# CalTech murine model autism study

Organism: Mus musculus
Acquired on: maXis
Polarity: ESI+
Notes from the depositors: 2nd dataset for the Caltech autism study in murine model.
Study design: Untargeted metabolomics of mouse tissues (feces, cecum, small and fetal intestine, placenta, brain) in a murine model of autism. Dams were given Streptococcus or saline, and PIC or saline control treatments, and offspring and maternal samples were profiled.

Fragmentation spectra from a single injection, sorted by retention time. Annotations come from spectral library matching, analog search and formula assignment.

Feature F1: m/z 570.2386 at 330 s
163.967 / 9
165.095 / 1
165.970 / 1
171.117 / 1
181.978 / 4
191.964 / 1
278.066 / 1
281.225 / 1
307.235 / 1
395.175 / 1
502.172 / 1 = C22H26FN7O4P+
506.223 / 5
516.215 / 4
518.252 / 2
524.226 / 5
525.233 / 1 = C26H34N6O4P+
534.218 / 9
535.212 / 2
536.264 / 1
542.242 / 1 = C26H34FN7O3P+
550.209 / 1
552.230 / 15 = C27H32FN7O3P+
553.234 / 5
554.270 / 5
555.241 / 1
568.203 / 1
568.268 / 1
570.240 / 100 = precursor
-> Level 4: C27H33FN7O4P | [M+H]+.

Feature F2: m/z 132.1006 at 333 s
75.027 / 11
86.097 / 44 = C5H12N+
90.948 / 9
100.995 / 9
113.961 / 20
115.075 / 10 = C6H11O2+
132.102 / 100 = precursor
-> Ion formula C6H14NO2+; adduct and structure open. Estimated probability 0.92.
Structure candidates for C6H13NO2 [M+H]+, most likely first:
Leucine, CC(C)CC(N)C(=O)O (17%)
Isoleucine, CCC(C)C(N)C(=O)O (4%)
not listed (79%)

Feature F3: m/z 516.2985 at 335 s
126.022 / 57 = C2H8NO3S+
143.085 / 6
145.098 / 7
159.117 / 5
177.127 / 6
189.128 / 5
199.147 / 7
309.261 / 6
325.255 / 6
335.233 / 8
337.251 / 7 = C24H33O+
338.250 / 7
353.245 / 6
355.262 / 6 = C24H35O2+
462.266 / 41 = C26H40NO4S+
463.276 / 12
464.278 / 5
478.257 / 12
479.264 / 6
480.276 / 100 = C26H42NO5S+
481.277 / 27
482.285 / 8
496.271 / 20
497.271 / 6
497.297 / 6
498.288 / 25 = C26H44NO6S+
499.297 / 5
514.276 / 19
-> Level 3: C26H45NO7S | [M+H]+ | taurohyocholic acid or isomer | CC(CCC(=O)NCCS(=O)(=O)O)C1CCC2C3C(O)C(O)C4CC(O)CCC4(C)C3CCC12C

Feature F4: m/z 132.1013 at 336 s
86.096 / 100 = C5H12N+
90.904 / 6
91.052 / 7
121.162 / 12
121.965 / 9
132.101 / 50 = precursor
-> Likely formula C6H13NO2 ([M+H]+, ion C6H14NO2+). Class: Carboxylic acids and derivatives. Estimated probability 0.95.
Structure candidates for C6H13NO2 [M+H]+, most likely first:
Leucine, CC(C)CC(N)C(=O)O (36%)
not listed (64%)

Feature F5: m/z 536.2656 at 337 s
126.022 / 4 = C2H8NO3S+
128.976 / 4
148.003 / 50
173.136 / 5 = C10H21S+
175.115 / 4 = C9H19OS+
196.124 / 4
295.800 / 4
355.012 / 4
378.120 / 3
393.241 / 10
395.274 / 3
410.257 / 5 = C19H40NO6S+
411.248 / 22 = C24H36NaO4+
412.249 / 9
462.266 / 6
463.256 / 3
479.257 / 5
480.267 / 10
481.275 / 5
491.241 / 4 = C25H40NaO6S+
498.285 / 7
502.256 / 6
507.503 / 3
518.252 / 67 = C26H41NNaO6S+
519.258 / 18
520.268 / 18
525.752 / 3
536.262 / 100 = precursor
-> Likely formula C26H43NO7S ([M+Na]+, ion C26H43NNaO7S+). Class: Steroids and steroid derivatives. Estimated probability 0.97.
Structure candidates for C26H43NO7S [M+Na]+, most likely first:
7-oxo-taurodeoxycholate, CC(CCC(=O)NCCS(=O)(=O)O)C1CCC2C3C(=O)CC4CC(O)CCC4(C)C3CC(O)C12C (11%)
CC(CCC(=O)NCCS(=O)(=O)O)C1CCC2C3C(O)C(=O)C4CC(O)CCC4(C)C3CCC12C (in silico) (5%)
not listed (84%)

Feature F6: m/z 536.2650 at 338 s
147.073 / 7
147.116 / 5 = C11H15+
148.004 / 89
148.089 / 6
157.131 / 6
226.179 / 6
335.235 / 5
368.132 / 6
393.241 / 13
394.245 / 8
410.256 / 6
411.252 / 44
412.251 / 5
415.220 / 6
439.813 / 6
462.263 / 7 = C24H41NNaO4S+
464.210 / 7
480.265 / 8
492.702 / 6
498.278 / 13
499.296 / 7
500.291 / 6
518.252 / 100 = C26H41NNaO6S+
519.255 / 27
520.268 / 34
521.272 / 7
534.251 / 6
536.265 / 68 = precursor
-> Likely formula C26H43NO7S ([M+Na]+, ion C26H43NNaO7S+). Estimated probability 0.96.

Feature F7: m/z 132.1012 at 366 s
86.096 / 47 = C5H12N+
108.913 / 8
113.962 / 3
127.052 / 6
132.101 / 100 = precursor
-> Likely formula C6H13NO2 ([M+H]+, ion C6H14NO2+). Class: Carboxylic acids and derivatives. Estimated probability 0.96.
Structure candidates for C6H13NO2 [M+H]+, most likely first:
Isoleucine, CCC(C)C(N)C(=O)O (30%)
Leucine, CC(C)CC(N)C(=O)O (5%)
not listed (65%)

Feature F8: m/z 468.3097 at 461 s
85.048 / 2
104.106 / 26 = C5H14NO+
124.999 / 9 = C2H6O4P+
162.023 / 4
179.052 / 4
184.073 / 94 = C5H15NO4P+
185.076 / 2
224.964 / 2
274.119 / 3
280.949 / 2
285.256 / 2
308.087 / 8
313.249 / 2
342.971 / 2
347.896 / 2
355.932 / 3
364.058 / 2
370.212 / 2
376.878 / 2
394.888 / 2
398.721 / 3
425.742 / 3
429.753 / 2
450.301 / 3
461.182 / 6
463.241 / 7
466.318 / 2
468.309 / 100 = precursor
-> lysophosphatidylcholine; LPC 14:0; C22H46NO7P; [M+H]+.
